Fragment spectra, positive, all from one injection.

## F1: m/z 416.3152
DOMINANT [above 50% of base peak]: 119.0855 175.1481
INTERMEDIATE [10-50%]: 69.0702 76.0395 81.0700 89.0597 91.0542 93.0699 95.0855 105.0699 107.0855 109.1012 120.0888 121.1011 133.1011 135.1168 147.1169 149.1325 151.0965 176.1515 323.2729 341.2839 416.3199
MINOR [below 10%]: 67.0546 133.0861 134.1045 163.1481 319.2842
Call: Composition C26H42NO3+; not identified further. Class: Steroids and steroid derivatives. Elutes at 343 s.
Assigned peaks: 416.3199 precursor; 341.2839 C24H37O+ (C2H5NO2 lost); 323.2729 C24H35+ (C2H7NO3 lost); 175.1481 C13H19+; 163.1481 C12H19+; 149.1325 C11H17+; 147.1169 C11H15+; 135.1168 C10H15+; 121.1011 C9H13+; 119.0855 C9H11+; 109.1012 C8H13+; 107.0855 C8H11+; 105.0699 C8H9+; 95.0855 C7H11+; 93.0699 C7H9+; 91.0542 C7H7+; 81.0700 C6H9+; 76.0395 C2H6NO2+; 69.0702 C5H9+; 67.0546 C5H7+

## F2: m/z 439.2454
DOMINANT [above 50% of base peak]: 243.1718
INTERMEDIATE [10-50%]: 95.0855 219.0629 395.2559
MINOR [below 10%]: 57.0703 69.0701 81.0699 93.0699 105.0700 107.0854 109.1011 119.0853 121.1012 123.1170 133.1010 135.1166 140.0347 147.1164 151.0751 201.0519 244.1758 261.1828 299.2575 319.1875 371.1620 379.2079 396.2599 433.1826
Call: Ion C25H36NaO5+, likely [M+Na]+ of C25H36O5; structure open. Elutes at 343 s.
Assigned peaks: 395.2559 C24H36NaO3+ (CO2 lost); 319.1875 C17H28NaO4+; 243.1718 C15H24NaO+; 219.0629 C10H12NaO4+; 147.1164 C11H15+; 135.1166 C10H15+; 121.1012 C9H13+; 119.0853 C9H11+; 109.1011 C8H13+; 107.0854 C8H11+; 95.0855 C7H11+; 93.0699 C7H9+; 81.0699 C6H9+; 69.0701 C5H9+
Chance of each structure for C25H36O5 [M+Na]+: CC(=CCC1(C)C(=O)C(C)=C(O)C(C(=O)O)=C1C)CCC=C(C)CCC1OC1(C)C, p=0.22; CC1=C2OC3(CC2(C)C(C)=C(C(=O)O)C1=O)C(C)CCC1C(C)(C)C(O)CCC13C, p=0.06; none of these, p=0.72

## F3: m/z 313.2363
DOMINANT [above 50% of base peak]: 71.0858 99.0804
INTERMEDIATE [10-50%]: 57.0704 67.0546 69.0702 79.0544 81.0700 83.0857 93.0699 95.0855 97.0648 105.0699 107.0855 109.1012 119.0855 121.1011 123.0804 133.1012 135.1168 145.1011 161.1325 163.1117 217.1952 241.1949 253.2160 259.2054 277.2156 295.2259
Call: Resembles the [M+H-H2O]+ spectrum of FA 18:1;O2 (m/z 297.2424); the precursor differs by +O. 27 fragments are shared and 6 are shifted. Ion formula C18H33O4+. Treat the relationship as a lead only. Elutes at 345 s.
Assigned peaks: 295.2259 C18H31O3+ (H2O lost); 277.2156 C18H29O2+ (2 H2O lost); 259.2054 C18H27O+ (3 H2O lost); 163.1117 C11H15O+; 161.1325 C12H17+; 145.1011 C11H13+; 135.1168 C10H15+; 123.0804 C8H11O+; 121.1011 C9H13+; 119.0855 C9H11+; 109.1012 C8H13+; 107.0855 C8H11+; 105.0699 C8H9+; 99.0804 C6H11O+; 97.0648 C6H9O+; 95.0855 C7H11+; 93.0699 C7H9+; 83.0857 C6H11+; 81.0700 C6H9+; 79.0544 C6H7+; 71.0858 C5H11+; 69.0702 C5H9+; 67.0546 C5H7+; 57.0704 C4H9+

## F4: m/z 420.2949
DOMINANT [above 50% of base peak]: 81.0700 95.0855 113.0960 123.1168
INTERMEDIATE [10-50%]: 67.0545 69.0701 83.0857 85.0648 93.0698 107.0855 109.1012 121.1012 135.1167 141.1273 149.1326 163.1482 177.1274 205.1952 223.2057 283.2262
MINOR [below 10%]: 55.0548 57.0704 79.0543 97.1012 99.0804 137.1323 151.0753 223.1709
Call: Ion C21H42NO7+, likely [M+NH4]+ of C21H38O7; structure open. Elutes at 351 s.
Assigned peaks: 283.2262 C17H31O3+; 223.2057 C15H27O+; 205.1952 C15H25+; 177.1274 C12H17O+; 163.1482 C12H19+; 151.0753 C9H11O2+; 149.1326 C11H17+; 141.1273 C9H17O+; 137.1323 C10H17+; 135.1167 C10H15+; 123.1168 C9H15+; 121.1012 C9H13+; 113.0960 C7H13O+; 109.1012 C8H13+; 107.0855 C8H11+; 99.0804 C6H11O+; 97.1012 C7H13+; 95.0855 C7H11+; 93.0698 C7H9+; 85.0648 C5H9O+; 83.0857 C6H11+; 81.0700 C6H9+; 79.0543 C6H7+; 69.0701 C5H9+; 67.0545 C5H7+; 57.0704 C4H9+; 55.0548 C4H7+

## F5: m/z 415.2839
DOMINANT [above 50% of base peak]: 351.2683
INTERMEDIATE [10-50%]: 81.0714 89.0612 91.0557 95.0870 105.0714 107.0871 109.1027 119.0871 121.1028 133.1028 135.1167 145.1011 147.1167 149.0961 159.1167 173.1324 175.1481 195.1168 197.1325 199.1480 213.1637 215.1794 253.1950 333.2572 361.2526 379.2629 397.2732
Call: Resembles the [M+H-H2O]+ spectrum of Gitoxigenin (CC12CCC(O)CC1CCC1C2CCC2(C)C(C3=CC(=O)OC3)C(O)CC12O, m/z 373.2373); the precursor differs by +C3H6. 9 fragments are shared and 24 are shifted. That gives C26H39O4+. The link is tentative. Elutes at 352 s.
Assigned peaks: 397.2732 C26H37O3+ (H2O lost); 379.2629 C26H35O2+ (2 H2O lost); 361.2526 C26H33O+ (3 H2O lost); 351.2683 C25H35O+ (CH2O2 + H2O lost); 333.2572 C25H33+ (CH6O4 lost); 253.1950 C19H25+; 215.1794 C16H23+; 213.1637 C16H21+; 199.1480 C15H19+; 197.1325 C15H17+; 195.1168 C15H15+; 175.1481 C13H19+; 173.1324 C13H17+; 159.1167 C12H15+; 147.1167 C11H15+; 145.1011 C11H13+; 135.1167 C10H15+

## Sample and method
Species: Homo sapiens
Acquired on: Q Exactive
Study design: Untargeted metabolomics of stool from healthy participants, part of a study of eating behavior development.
Material: stool
Extract: ethanol-water (9:1)
Clinical group: healthy
Method: C18 RP-UHPLC, Q Exactive, positive mode
Title: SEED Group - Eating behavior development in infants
Tags: Metabolomics
Repository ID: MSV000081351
